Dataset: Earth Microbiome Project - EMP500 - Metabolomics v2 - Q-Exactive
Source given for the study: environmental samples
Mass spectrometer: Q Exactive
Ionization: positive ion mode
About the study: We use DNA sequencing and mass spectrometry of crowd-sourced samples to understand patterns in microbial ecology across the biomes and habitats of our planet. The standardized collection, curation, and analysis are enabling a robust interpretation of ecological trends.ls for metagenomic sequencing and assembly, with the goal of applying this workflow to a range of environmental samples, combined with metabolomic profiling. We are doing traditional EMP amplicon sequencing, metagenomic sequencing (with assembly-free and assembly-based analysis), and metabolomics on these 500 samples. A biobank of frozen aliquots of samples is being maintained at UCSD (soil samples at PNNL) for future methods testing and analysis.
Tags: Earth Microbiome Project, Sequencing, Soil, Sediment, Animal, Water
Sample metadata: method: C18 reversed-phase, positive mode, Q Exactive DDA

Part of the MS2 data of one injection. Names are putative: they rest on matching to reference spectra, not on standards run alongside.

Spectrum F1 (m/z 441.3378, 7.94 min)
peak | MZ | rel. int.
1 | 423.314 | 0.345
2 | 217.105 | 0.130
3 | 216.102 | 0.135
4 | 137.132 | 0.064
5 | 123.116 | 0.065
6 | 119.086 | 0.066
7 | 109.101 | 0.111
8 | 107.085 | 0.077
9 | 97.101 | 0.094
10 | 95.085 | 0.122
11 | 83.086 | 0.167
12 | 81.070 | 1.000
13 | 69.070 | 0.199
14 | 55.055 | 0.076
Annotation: Ion formula C29H45O3+; adduct and structure open.
Peak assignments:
- 137.132 C10H17+
- 123.116 C9H15+
- 119.086 C9H11+
- 109.101 C8H13+
- 107.085 C8H11+
- 97.101 C7H13+
- 95.085 C7H11+
- 83.086 C6H11+
- 81.070 C6H9+
- 69.070 C5H9+
- 55.055 C4H7+

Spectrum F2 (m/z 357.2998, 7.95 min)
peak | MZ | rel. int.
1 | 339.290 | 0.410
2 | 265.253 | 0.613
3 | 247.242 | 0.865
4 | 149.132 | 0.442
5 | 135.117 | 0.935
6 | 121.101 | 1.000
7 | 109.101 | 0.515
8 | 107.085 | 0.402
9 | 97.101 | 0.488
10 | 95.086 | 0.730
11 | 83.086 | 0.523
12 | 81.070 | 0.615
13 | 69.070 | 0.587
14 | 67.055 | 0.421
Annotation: Lipid MG 18:1 (C21H40O4, [M+H]+); chains and positions are not fixed.
Peak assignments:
- 339.290 C21H39O3+ loss of H2O
- 265.253 C18H33O+ loss of C3H8O3
- 247.242 C18H31+ loss of C3H10O4
- 149.132 C11H17+
- 135.117 C10H15+
- 109.101 C8H13+
- 107.085 C8H11+
- 97.101 C7H13+
- 95.086 C7H11+
- 83.086 C6H11+
- 81.070 C6H9+
- 69.070 C5H9+
- 67.055 C5H7+

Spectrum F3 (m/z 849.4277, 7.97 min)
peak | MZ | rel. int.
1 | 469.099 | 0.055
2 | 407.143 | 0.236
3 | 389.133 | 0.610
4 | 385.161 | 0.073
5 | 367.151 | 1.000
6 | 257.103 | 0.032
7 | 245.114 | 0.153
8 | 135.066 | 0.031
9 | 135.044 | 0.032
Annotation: Unassigned.

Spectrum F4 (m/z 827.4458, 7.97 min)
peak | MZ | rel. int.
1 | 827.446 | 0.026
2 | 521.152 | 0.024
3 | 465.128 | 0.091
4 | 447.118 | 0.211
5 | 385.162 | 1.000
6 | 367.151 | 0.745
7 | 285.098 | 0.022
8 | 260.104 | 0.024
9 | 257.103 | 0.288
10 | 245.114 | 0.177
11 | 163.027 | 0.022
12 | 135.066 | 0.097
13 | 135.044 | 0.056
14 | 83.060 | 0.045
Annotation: No annotation.

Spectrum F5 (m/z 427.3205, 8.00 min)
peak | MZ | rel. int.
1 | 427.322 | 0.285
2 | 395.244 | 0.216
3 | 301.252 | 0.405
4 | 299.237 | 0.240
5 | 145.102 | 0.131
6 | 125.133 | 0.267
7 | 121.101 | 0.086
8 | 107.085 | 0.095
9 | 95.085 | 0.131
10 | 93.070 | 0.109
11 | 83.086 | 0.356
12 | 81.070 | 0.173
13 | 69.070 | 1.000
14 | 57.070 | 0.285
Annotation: Ion formula C28H43O3+; adduct and structure open. Likely class: Steroids and steroid derivatives.
Peak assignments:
- 427.322 C28H43O3+ (precursor)
- 301.252 C21H33O+ loss of C7H10O2
- 299.237 C21H31O+ loss of C7H12O2
- 145.102 C11H13+
- 125.133 C9H17+
- 107.085 C8H11+
- 95.085 C7H11+
- 93.070 C7H9+
- 83.086 C6H11+
- 81.070 C6H9+
- 69.070 C5H9+
- 57.070 C4H9+

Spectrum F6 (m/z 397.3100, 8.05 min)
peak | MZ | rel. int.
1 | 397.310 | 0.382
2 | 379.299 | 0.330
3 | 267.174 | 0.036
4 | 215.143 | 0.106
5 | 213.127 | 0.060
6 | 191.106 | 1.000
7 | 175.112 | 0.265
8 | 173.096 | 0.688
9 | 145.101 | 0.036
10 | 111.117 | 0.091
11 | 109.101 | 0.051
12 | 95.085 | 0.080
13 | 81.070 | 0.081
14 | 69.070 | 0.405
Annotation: Ion formula C27H41O2+; adduct and structure open. Likely class: Steroids and steroid derivatives.
Peak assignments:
- 397.310 C27H41O2+ (precursor)
- 379.299 C27H39O+ loss of H2O
- 215.143 C15H19O+ loss of C12H22O
- 213.127 C15H17O+ loss of C12H24O
- 191.106 C12H15O2+
- 175.112 C12H15O+
- 173.096 C12H13O+
- 111.117 C8H15+
- 109.101 C8H13+
- 95.085 C7H11+
- 81.070 C6H9+
- 69.070 C5H9+
Ranked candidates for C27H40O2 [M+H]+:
- 3-Hcto, CC(C)CC=CC(C)C1CCC2C3=C(CCC21C)C1(C)CCC(O)CC1=CC3=O 0.30
- not listed 0.70

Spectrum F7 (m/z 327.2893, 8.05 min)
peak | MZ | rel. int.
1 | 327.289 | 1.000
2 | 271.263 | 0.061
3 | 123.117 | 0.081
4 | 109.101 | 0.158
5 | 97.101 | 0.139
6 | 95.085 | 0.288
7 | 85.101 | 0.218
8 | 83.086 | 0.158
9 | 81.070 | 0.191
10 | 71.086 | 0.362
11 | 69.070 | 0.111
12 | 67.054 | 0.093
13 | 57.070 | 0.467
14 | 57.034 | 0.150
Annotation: Ion formula C20H39O3+; adduct and structure open. Likely class: Glycerolipids.
Peak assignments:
- 327.289 C20H39O3+ (precursor)
- 271.263 C17H35O2+ loss of C3H4O
- 123.117 C9H15+
- 109.101 C8H13+
- 97.101 C7H13+
- 95.085 C7H11+
- 85.101 C6H13+
- 83.086 C6H11+
- 81.070 C6H9+
- 71.086 C5H11+
- 69.070 C5H9+
- 67.054 C5H7+
- 57.070 C4H9+
- 57.034 C3H5O+

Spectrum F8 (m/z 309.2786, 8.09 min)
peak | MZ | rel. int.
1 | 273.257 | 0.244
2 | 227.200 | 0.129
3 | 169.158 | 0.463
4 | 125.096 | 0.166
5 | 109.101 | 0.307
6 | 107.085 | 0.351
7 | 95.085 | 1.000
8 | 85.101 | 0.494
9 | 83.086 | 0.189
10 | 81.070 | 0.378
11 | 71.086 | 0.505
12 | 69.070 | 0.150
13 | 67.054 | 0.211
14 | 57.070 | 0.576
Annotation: Ion formula C20H37O2+; adduct and structure open. Likely class: Fatty Acyls.
Peak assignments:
- 273.257 C20H33+ loss of 2 H2O
- 227.200 C14H27O2+ loss of C6H10
- 169.158 C11H21O+ loss of C9H16O
- 125.096 C8H13O+ loss of C12H24O
- 109.101 C8H13+
- 107.085 C8H11+
- 95.085 C7H11+
- 85.101 C6H13+
- 83.086 C6H11+
- 81.070 C6H9+
- 71.086 C5H11+
- 69.070 C5H9+
- 67.054 C5H7+
- 57.070 C4H9+

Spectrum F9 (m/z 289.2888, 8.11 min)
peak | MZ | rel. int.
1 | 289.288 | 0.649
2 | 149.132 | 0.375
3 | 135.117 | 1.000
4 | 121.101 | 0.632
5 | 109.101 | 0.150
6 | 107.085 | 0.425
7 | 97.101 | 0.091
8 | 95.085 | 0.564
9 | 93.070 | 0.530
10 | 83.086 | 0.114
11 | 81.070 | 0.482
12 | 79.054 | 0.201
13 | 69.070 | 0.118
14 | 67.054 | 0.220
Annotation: Ion formula C21H37+; adduct and structure open.
Peak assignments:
- 289.288 C21H37+ (precursor)
- 149.132 C11H17+ loss of C10H20
- 135.117 C10H15+ loss of C11H22
- 109.101 C8H13+ loss of C13H24
- 107.085 C8H11+ loss of C13H26
- 97.101 C7H13+ loss of C14H24
- 95.085 C7H11+ loss of C14H26
- 93.070 C7H9+ loss of C14H28
- 83.086 C6H11+
- 81.070 C6H9+
- 79.054 C6H7+
- 69.070 C5H9+
- 67.054 C5H7+
Ranked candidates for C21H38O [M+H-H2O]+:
- 2-ethyl-3-[(2Z,5Z)-heptadeca-2,5-dienyl]oxirane, CCCCCCCCCCCC=CCC=CCC1OC1CC 0.07
- CCC=CCC=CCC=CC(O)CCCCCCCCCC (in silico) 0.06
- 14-methylicos-3-en-1-yn-5-ol, C#CC=CC(O)CCCCCCCCC(C)CCCCCC 0.04
- 19-methylicos-3-en-1-yn-5-ol, C#CC=CC(O)CCCCCCCCCCCCCC(C)C 0.03
- not listed 0.80

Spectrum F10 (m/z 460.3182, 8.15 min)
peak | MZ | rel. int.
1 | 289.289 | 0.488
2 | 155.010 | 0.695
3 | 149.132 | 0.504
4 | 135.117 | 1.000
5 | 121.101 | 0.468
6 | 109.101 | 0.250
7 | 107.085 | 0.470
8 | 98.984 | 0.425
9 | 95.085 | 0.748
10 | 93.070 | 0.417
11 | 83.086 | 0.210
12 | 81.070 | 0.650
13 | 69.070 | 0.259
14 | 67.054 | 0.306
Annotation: Ion formula C29H43NNaO2+; adduct and structure open. Another ion of the same compound would help confirm this.
Peak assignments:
- 289.289 C21H37+ loss of C8H6NNaO2
- 149.132 C11H17+
- 135.117 C10H15+
- 109.101 C8H13+
- 107.085 C8H11+
- 95.085 C7H11+
- 93.070 C7H9+
- 83.086 C6H11+
- 81.070 C6H9+
- 69.070 C5H9+
- 67.054 C5H7+

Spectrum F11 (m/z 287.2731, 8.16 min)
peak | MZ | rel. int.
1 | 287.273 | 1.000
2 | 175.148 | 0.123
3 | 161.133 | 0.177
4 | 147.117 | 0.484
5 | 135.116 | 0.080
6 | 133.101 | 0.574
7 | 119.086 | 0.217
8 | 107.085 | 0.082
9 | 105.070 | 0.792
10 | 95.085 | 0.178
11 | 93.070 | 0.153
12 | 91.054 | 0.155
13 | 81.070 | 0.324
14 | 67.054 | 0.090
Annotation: Ion formula C21H35+; adduct and structure open.
Peak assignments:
- 287.273 C21H35+ (precursor)
- 175.148 C13H19+ loss of C8H16
- 161.133 C12H17+ loss of C9H18
- 147.117 C11H15+ loss of C10H20
- 135.116 C10H15+ loss of C11H20
- 133.101 C10H13+ loss of C11H22
- 119.086 C9H11+ loss of C12H24
- 107.085 C8H11+ loss of C13H24
- 105.070 C8H9+ loss of C13H26
- 95.085 C7H11+ loss of C14H24
- 93.070 C7H9+ loss of C14H26
- 91.054 C7H7+ loss of C14H28
- 81.070 C6H9+
- 67.054 C5H7+

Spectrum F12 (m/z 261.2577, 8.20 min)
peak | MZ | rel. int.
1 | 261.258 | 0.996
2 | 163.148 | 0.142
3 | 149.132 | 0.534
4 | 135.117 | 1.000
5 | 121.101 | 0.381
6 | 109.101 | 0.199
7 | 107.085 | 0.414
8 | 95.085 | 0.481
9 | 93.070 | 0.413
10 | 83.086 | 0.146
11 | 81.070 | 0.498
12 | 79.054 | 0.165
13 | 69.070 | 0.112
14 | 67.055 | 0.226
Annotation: Ion formula C19H33+; adduct and structure open.
Peak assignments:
- 261.258 C19H33+ (precursor)
- 163.148 C12H19+ loss of C7H14
- 149.132 C11H17+ loss of C8H16
- 135.117 C10H15+ loss of C9H18
- 109.101 C8H13+ loss of C11H20
- 107.085 C8H11+ loss of C11H22
- 95.085 C7H11+ loss of C12H22
- 93.070 C7H9+ loss of C12H24
- 83.086 C6H11+ loss of C13H22
- 81.070 C6H9+ loss of C13H24
- 79.054 C6H7+ loss of C13H26
- 69.070 C5H9+ loss of C14H24
- 67.055 C5H7+ loss of C14H26

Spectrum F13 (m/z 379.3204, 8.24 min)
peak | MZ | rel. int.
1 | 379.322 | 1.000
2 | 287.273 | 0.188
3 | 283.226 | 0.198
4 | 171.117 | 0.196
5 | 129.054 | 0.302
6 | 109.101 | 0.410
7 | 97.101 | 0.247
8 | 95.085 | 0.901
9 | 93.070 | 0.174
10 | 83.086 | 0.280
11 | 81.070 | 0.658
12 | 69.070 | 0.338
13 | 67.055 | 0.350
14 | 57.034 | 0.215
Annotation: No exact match. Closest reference: MG 16:1 ([M+H-H2O]+ 311.2581), shifted by +68.0626 (+C5H8). (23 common, 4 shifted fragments) That gives C24H43O3+. The formula is firmer than the structure.
Peak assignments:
- 379.322 C24H43O3+ (precursor)
- 287.273 C21H35+ loss of C3H8O3
- 109.101 C8H13+
- 97.101 C7H13+
- 95.085 C7H11+
- 93.070 C7H9+
- 83.086 C6H11+
- 81.070 C6H9+
- 69.070 C5H9+
- 67.055 C5H7+
- 57.034 C3H5O+

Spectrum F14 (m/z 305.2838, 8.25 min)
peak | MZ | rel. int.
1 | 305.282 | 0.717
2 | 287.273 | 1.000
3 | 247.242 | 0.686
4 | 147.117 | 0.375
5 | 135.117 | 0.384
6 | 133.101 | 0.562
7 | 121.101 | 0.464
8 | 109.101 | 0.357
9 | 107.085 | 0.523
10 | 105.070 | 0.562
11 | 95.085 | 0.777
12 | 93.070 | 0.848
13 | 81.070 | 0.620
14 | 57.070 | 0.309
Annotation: Ion formula C21H37O+; adduct and structure open.
Peak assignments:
- 305.282 C21H37O+ (precursor)
- 287.273 C21H35+ loss of H2O
- 247.242 C18H31+ loss of C3H6O
- 147.117 C11H15+ loss of C10H22O
- 135.117 C10H15+ loss of C11H22O
- 133.101 C10H13+ loss of C11H24O
- 109.101 C8H13+ loss of C13H24O
- 107.085 C8H11+ loss of C13H26O
- 105.070 C8H9+
- 95.085 C7H11+
- 93.070 C7H9+
- 81.070 C6H9+
- 57.070 C4H9+

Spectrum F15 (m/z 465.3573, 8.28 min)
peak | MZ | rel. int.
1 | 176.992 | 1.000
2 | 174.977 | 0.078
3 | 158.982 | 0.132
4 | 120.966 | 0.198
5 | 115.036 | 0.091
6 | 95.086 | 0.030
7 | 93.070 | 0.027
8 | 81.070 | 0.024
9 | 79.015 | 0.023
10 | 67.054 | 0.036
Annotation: Not annotated.

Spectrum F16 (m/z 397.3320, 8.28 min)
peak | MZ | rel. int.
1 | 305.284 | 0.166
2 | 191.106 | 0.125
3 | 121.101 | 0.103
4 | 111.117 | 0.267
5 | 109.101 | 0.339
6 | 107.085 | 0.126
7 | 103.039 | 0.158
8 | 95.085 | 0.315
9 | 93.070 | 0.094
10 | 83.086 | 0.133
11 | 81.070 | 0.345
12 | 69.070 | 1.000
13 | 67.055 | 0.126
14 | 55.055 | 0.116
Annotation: Ion formula C24H45O4+; adduct and structure open. Likely class: Fatty Acyls.
Peak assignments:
- 305.284 C21H37O+ loss of C3H8O3
- 191.106 C12H15O2+
- 111.117 C8H15+
- 109.101 C8H13+
- 107.085 C8H11+
- 103.039 C4H7O3+
- 95.085 C7H11+
- 93.070 C7H9+
- 83.086 C6H11+
- 81.070 C6H9+
- 69.070 C5H9+
- 67.055 C5H7+
- 55.055 C4H7+

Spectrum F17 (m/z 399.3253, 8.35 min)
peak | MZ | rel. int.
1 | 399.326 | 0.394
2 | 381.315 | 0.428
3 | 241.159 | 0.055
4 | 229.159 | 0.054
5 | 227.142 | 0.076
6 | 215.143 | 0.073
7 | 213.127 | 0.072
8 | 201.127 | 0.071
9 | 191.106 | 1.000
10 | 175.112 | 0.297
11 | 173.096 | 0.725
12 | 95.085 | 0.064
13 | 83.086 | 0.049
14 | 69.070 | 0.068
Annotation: C27H43O2+; most likely C27H42O2 as [M+H]+. No structure assigned. Likely class: Steroids and steroid derivatives.
Peak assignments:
- 399.326 C27H43O2+ (precursor)
- 381.315 C27H41O+ loss of H2O
- 241.159 C17H21O+ loss of C10H22O
- 229.159 C16H21O+ loss of C11H22O
- 227.142 C16H19O+ loss of C11H24O
- 215.143 C15H19O+ loss of C12H24O
- 213.127 C15H17O+ loss of C12H26O
- 201.127 C14H17O+ loss of C13H26O
- 191.106 C12H15O2+
- 175.112 C12H15O+
- 173.096 C12H13O+
- 95.085 C7H11+
- 83.086 C6H11+
- 69.070 C5H9+
Ranked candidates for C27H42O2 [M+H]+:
- CC(C)CCCC(C)C1CCC2C3=C(CCC21C)C1(C)CCC(O)CC1=CC3=O 0.44
- CC1=C(C=CC2=CCCC3(C)C2CCC3C(C)CCCC(C)C)CC(O)CC1=O 0.06
- not listed 0.50

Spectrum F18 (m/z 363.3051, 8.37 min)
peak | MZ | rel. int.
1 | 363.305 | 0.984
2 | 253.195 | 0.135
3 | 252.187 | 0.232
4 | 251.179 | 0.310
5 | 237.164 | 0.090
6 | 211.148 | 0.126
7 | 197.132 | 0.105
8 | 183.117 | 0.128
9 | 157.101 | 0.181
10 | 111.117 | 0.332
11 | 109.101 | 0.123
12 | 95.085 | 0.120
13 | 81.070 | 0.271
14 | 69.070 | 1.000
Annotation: Ion formula C27H39+; adduct and structure open.
Peak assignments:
- 363.305 C27H39+ (precursor)
- 253.195 C19H25+ loss of C8H14
- 252.187 C19H24+•
- 251.179 C19H23+ loss of C8H16
- 237.164 C18H21+ loss of C9H18
- 211.148 C16H19+ loss of C11H20
- 197.132 C15H17+ loss of C12H22
- 183.117 C14H15+ loss of C13H24
- 157.101 C12H13+
- 111.117 C8H15+
- 109.101 C8H13+
- 95.085 C7H11+
- 81.070 C6H9+
- 69.070 C5H9+

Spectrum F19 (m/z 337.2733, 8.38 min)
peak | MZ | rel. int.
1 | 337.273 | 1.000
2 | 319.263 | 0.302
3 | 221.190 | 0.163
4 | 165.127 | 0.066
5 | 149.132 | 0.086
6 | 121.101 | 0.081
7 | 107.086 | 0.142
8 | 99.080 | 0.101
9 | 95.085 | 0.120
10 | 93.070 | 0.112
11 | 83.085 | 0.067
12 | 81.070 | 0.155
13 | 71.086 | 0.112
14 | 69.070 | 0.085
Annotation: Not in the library, but it fragments like FA 18:3;O offset by +42.0470 = +C3H6. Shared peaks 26, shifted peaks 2. That gives C21H36O3 ([M+H]+). Reads as C3H6 more (longer chain). The scaffold is a hypothesis.
Peak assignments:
- 337.273 C21H37O3+ (precursor)
- 319.263 C21H35O2+ loss of H2O
- 221.190 C15H25O+ loss of C6H12O2
- 149.132 C11H17+ loss of C10H20O3
- 107.086 C8H11+
- 99.080 C6H11O+
- 95.085 C7H11+
- 93.070 C7H9+
- 83.085 C6H11+
- 81.070 C6H9+
- 71.086 C5H11+
- 69.070 C5H9+

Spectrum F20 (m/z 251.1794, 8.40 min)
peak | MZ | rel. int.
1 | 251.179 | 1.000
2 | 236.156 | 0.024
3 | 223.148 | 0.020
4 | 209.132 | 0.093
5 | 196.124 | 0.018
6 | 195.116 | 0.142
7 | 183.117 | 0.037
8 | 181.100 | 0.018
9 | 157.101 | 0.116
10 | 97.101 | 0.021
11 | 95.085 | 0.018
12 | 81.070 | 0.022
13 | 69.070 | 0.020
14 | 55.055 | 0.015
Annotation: Ion formula C19H23+; adduct and structure open.
Peak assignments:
- 251.179 C19H23+ (precursor)
- 236.156 C18H20+•
- 223.148 C17H19+ loss of C2H4
- 209.132 C16H17+ loss of C3H6
- 196.124 C15H16+•
- 195.116 C15H15+ loss of C4H8
- 183.117 C14H15+ loss of C5H8
- 181.100 C14H13+ loss of C5H10
- 157.101 C12H13+ loss of C7H10
- 97.101 C7H13+ loss of C12H10
- 95.085 C7H11+ loss of C12H12
- 81.070 C6H9+ loss of C13H14
- 69.070 C5H9+ loss of C14H14
- 55.055 C4H7+ loss of C15H16

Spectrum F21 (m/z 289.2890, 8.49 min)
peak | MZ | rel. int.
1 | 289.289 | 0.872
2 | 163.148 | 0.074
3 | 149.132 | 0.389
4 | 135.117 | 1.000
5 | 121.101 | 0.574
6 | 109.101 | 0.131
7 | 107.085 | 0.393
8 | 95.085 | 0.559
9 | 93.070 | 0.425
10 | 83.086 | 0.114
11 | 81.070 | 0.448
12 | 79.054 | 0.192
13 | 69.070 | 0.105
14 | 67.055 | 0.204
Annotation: Ion formula C21H37+; adduct and structure open.
Peak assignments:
- 289.289 C21H37+ (precursor)
- 163.148 C12H19+ loss of C9H18
- 149.132 C11H17+ loss of C10H20
- 135.117 C10H15+ loss of C11H22
- 109.101 C8H13+ loss of C13H24
- 107.085 C8H11+ loss of C13H26
- 95.085 C7H11+ loss of C14H26
- 93.070 C7H9+ loss of C14H28
- 83.086 C6H11+
- 81.070 C6H9+
- 79.054 C6H7+
- 69.070 C5H9+
- 67.055 C5H7+

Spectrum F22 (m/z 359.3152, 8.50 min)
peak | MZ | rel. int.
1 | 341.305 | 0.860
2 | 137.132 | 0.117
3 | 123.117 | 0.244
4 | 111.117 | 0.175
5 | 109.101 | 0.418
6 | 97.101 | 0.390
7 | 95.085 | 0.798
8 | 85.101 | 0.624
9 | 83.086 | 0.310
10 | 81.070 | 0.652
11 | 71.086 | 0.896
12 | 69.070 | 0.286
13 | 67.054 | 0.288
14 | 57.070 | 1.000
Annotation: C21H43O4+; most likely C21H42O4 as [M+H]+. No structure assigned. Likely class: Glycerolipids.
Peak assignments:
- 341.305 C21H41O3+ loss of H2O
- 137.132 C10H17+
- 123.117 C9H15+
- 111.117 C8H15+
- 109.101 C8H13+
- 97.101 C7H13+
- 95.085 C7H11+
- 85.101 C6H13+
- 83.086 C6H11+
- 81.070 C6H9+
- 71.086 C5H11+
- 69.070 C5H9+
- 67.054 C5H7+
- 57.070 C4H9+

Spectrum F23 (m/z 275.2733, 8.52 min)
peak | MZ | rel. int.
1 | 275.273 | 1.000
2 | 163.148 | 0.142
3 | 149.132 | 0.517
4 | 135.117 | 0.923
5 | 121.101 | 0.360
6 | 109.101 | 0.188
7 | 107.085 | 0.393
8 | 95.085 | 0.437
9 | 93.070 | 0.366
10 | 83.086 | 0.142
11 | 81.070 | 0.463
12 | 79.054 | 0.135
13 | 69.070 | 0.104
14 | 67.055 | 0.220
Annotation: Ion formula C20H35+; adduct and structure open.
Peak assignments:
- 275.273 C20H35+ (precursor)
- 163.148 C12H19+ loss of C8H16
- 149.132 C11H17+ loss of C9H18
- 135.117 C10H15+ loss of C10H20
- 109.101 C8H13+ loss of C12H22
- 107.085 C8H11+ loss of C12H24
- 95.085 C7H11+ loss of C13H24
- 93.070 C7H9+ loss of C13H26
- 83.086 C6H11+ loss of C14H24
- 81.070 C6H9+ loss of C14H26
- 79.054 C6H7+ loss of C14H28
- 69.070 C5H9+
- 67.055 C5H7+

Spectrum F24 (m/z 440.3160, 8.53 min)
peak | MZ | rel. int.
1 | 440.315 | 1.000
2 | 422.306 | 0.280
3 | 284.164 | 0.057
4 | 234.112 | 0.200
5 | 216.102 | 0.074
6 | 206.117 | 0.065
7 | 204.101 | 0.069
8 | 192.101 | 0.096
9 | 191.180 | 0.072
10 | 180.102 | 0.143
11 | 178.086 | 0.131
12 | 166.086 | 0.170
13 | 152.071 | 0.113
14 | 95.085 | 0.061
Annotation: Ion formula C28H42NO3+; adduct and structure open.
Peak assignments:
- 440.315 C28H42NO3+ (precursor)
- 422.306 C28H40NO2+ loss of H2O
- 284.164 C18H22NO2+ loss of C10H20O
- 234.112 C13H16NO3+
- 216.102 C13H14NO2+
- 206.117 C12H16NO2+
- 204.101 C12H14NO2+
- 192.101 C11H14NO2+
- 191.180 C14H23+
- 180.102 C10H14NO2+
- 178.086 C10H12NO2+
- 166.086 C9H12NO2+
- 152.071 C8H10NO2+
- 95.085 C7H11+

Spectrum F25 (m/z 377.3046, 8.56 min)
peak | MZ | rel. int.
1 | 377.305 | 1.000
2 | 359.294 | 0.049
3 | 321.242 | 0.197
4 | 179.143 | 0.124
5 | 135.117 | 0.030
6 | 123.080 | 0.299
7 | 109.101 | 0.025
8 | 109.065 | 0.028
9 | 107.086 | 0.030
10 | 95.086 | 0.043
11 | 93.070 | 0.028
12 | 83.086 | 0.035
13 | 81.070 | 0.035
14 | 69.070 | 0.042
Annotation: Ion formula C24H41O3+; adduct and structure open.
Peak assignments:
- 377.305 C24H41O3+ (precursor)
- 359.294 C24H39O2+ loss of H2O
- 321.242 C20H33O3+ loss of C4H8
- 179.143 C12H19O+ loss of C12H22O2
- 135.117 C10H15+
- 123.080 C8H11O+
- 109.101 C8H13+
- 109.065 C7H9O+
- 107.086 C8H11+
- 95.086 C7H11+
- 93.070 C7H9+
- 83.086 C6H11+
- 81.070 C6H9+
- 69.070 C5H9+

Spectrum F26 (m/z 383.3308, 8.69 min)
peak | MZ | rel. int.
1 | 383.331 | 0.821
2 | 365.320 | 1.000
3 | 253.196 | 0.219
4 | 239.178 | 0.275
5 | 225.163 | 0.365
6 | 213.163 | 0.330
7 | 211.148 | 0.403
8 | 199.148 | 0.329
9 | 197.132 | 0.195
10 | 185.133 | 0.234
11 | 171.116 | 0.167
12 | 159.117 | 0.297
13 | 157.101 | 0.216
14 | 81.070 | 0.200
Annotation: Ion formula C27H43O+; adduct and structure open. Likely class: Steroids and steroid derivatives.
Peak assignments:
- 383.331 C27H43O+ (precursor)
- 365.320 C27H41+ loss of H2O
- 239.178 C18H23+ loss of C9H20O
- 225.163 C17H21+ loss of C10H22O
- 213.163 C16H21+ loss of C11H22O
- 211.148 C16H19+ loss of C11H24O
- 199.148 C15H19+ loss of C12H24O
- 197.132 C15H17+ loss of C12H26O
- 185.133 C14H17+ loss of C13H26O
- 171.116 C13H15+
- 159.117 C12H15+
- 157.101 C12H13+
- 81.070 C6H9+

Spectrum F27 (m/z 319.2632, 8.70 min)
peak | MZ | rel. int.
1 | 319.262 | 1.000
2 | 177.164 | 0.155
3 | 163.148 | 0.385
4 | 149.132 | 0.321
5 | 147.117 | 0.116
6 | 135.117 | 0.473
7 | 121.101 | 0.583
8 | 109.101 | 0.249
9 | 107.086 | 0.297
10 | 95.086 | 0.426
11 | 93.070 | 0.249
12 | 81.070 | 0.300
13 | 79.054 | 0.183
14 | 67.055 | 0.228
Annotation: Ion formula C21H35O2+; adduct and structure open.
Peak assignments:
- 319.262 C21H35O2+ (precursor)
- 177.164 C13H21+ loss of C8H14O2
- 163.148 C12H19+ loss of C9H16O2
- 149.132 C11H17+ loss of C10H18O2
- 147.117 C11H15+ loss of C10H20O2
- 135.117 C10H15+ loss of C11H20O2
- 109.101 C8H13+
- 107.086 C8H11+
- 95.086 C7H11+
- 93.070 C7H9+
- 81.070 C6H9+
- 79.054 C6H7+
- 67.055 C5H7+

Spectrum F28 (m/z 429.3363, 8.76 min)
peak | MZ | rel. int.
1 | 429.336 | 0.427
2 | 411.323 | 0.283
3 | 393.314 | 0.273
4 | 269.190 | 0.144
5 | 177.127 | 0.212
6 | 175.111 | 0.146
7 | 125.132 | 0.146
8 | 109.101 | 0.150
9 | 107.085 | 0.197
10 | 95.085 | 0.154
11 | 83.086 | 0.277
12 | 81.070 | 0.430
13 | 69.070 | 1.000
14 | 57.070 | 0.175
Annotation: Level 3: C28H44O3 | [M+H]+ | Ergosterol peroxide or isomer | C1=CC23CC(O)CCC2(C)C2CCC4(C)C(C(C)C=CC(C)C(C)C)CCC4C12OO3.
Peak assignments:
- 429.336 C28H45O3+ (precursor)
- 393.314 C28H41O+ loss of 2 H2O
- 269.190 C19H25O+ loss of C9H20O2
- 175.111 C12H15O+
- 125.132 C9H17+
- 109.101 C8H13+
- 107.085 C8H11+
- 95.085 C7H11+
- 83.086 C6H11+
- 81.070 C6H9+
- 69.070 C5H9+
- 57.070 C4H9+

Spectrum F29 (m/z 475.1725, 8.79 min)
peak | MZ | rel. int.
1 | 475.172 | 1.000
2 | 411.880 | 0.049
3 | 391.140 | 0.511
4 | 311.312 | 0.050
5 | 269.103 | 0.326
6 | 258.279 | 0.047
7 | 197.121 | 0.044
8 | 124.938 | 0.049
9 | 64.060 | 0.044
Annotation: No annotation.

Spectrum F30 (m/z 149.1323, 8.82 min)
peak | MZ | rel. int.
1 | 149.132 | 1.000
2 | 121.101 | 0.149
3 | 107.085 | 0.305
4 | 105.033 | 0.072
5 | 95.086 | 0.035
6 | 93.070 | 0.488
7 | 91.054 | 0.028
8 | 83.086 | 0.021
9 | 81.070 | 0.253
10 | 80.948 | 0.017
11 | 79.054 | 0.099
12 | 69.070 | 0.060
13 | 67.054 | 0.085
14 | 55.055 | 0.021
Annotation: Ion formula C11H17+; adduct and structure open.
Peak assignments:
- 149.132 C11H17+ (precursor)
- 107.085 C8H11+ loss of C3H6
- 95.086 C7H11+ loss of C4H6
- 93.070 C7H9+ loss of C4H8
- 91.054 C7H7+ loss of C4H10
- 83.086 C6H11+ loss of C5H6
- 81.070 C6H9+ loss of C5H8
- 79.054 C6H7+ loss of C5H10
- 69.070 C5H9+ loss of C6H8
- 67.054 C5H7+ loss of C6H10
- 55.055 C4H7+ loss of C7H10

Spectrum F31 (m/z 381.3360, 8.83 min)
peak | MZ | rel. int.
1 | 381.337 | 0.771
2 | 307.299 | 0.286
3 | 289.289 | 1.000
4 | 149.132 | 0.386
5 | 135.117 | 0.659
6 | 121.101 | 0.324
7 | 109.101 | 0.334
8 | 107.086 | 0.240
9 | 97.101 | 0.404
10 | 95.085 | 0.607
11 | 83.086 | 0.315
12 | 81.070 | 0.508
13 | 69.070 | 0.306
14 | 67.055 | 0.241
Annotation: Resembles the [M+H-H2O]+ spectrum of MG 18:1 (m/z 339.2894); the precursor differs by +C3H6. (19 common, 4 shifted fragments) That gives C24H45O3+. Likely change: C3H6 more (longer chain). The scaffold is a hypothesis.
Peak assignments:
- 381.337 C24H45O3+ (precursor)
- 307.299 C21H39O+ loss of C3H6O2
- 289.289 C21H37+ loss of C3H8O3
- 149.132 C11H17+
- 135.117 C10H15+
- 109.101 C8H13+
- 107.086 C8H11+
- 97.101 C7H13+
- 95.085 C7H11+
- 83.086 C6H11+
- 81.070 C6H9+

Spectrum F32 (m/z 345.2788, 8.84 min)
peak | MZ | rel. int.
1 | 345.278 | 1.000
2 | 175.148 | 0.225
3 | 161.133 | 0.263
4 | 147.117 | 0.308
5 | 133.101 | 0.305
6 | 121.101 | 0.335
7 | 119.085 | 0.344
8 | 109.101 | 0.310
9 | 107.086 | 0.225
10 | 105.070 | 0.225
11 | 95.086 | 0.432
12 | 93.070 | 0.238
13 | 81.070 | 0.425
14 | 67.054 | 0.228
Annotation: Ion formula C23H37O2+; adduct and structure open.
Peak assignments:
- 345.278 C23H37O2+ (precursor)
- 175.148 C13H19+ loss of C10H18O2
- 161.133 C12H17+ loss of C11H20O2
- 147.117 C11H15+ loss of C12H22O2
- 133.101 C10H13+
- 119.085 C9H11+
- 109.101 C8H13+
- 107.086 C8H11+
- 105.070 C8H9+
- 95.086 C7H11+
- 93.070 C7H9+
- 81.070 C6H9+
- 67.054 C5H7+

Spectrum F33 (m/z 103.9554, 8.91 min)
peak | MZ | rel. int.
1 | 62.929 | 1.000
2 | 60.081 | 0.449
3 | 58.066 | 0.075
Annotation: Not annotated.
